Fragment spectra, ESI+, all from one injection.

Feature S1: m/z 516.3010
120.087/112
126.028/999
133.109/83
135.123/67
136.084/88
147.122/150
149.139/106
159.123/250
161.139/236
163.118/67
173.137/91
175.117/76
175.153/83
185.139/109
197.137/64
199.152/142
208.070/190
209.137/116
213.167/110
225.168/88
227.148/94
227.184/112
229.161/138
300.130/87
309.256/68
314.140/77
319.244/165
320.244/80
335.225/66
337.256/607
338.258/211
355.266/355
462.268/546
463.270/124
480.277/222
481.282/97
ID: [M+H]+ of taurohyocholic acid (C26H45NO7S); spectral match. CC(CCC(=O)NCCS(=O)(=O)O)C1CCC2C3C(O)C(O)C4CC(O)CCC4(C)C3CCC12C. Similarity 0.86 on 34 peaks. Retention 4.3 min.
Fragment ions: 147.122: C8H19S+ | 159.123: C9H19S+ | 173.137: C10H21S+ | 175.117: C9H19OS+ | 197.137: C12H21S+ | 199.152: C12H23S+ | 209.137: C13H21S+ | 225.168: C14H25S+ | 227.148: C13H23OS+ | 227.184: C14H27S+ | 229.161: C16H21O+ | 300.130: C14H22NO4S+ | 319.244: C24H31+ | 462.268: C26H40NO4S+ loss of 3 H2O | 480.277: C26H42NO5S+ loss of 2 H2O

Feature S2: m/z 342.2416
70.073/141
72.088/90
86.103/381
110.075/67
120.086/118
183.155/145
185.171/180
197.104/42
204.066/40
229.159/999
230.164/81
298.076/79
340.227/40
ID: Likely formula C17H31N3O4 ([M+H]+, ion C17H32N3O4+). Likely class: Carboxylic acids and derivatives. Confidence 0.94. Retention 3.4 min.

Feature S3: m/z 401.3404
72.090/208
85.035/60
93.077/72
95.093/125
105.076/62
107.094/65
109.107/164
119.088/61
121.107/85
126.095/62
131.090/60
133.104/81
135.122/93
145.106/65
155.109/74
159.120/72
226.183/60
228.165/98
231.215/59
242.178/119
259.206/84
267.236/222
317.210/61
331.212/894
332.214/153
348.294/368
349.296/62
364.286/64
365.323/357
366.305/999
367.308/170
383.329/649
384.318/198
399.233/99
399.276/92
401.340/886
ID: Likely formula C22H44N2O4 ([M+H]+, ion C22H45N2O4+). Confidence 0.91. Retention 4.7 min.
Fragment ions: 155.109: C9H15O2+ | 226.183: C13H24NO2+ | 242.178: C13H24NO3+ | 267.236: C17H31O2+ | 348.294: C22H38NO2+ loss of 2 H2O + NH3 | 366.305: C22H40NO3+ loss of H2O + NH3 | 383.329: C22H43N2O3+ loss of H2O | 401.340: precursor

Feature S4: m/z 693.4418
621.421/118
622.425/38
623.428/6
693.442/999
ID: Likely formula C33H66O13 ([M+Na]+, ion C33H66NaO13+). This ion alone may not settle the call. Confidence 0.90. Retention 6.1 min.

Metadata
Instrument: impact
Run details: run type: pooled QC; method: LC-MS C18 positive ESI, maXis Impact
Accession: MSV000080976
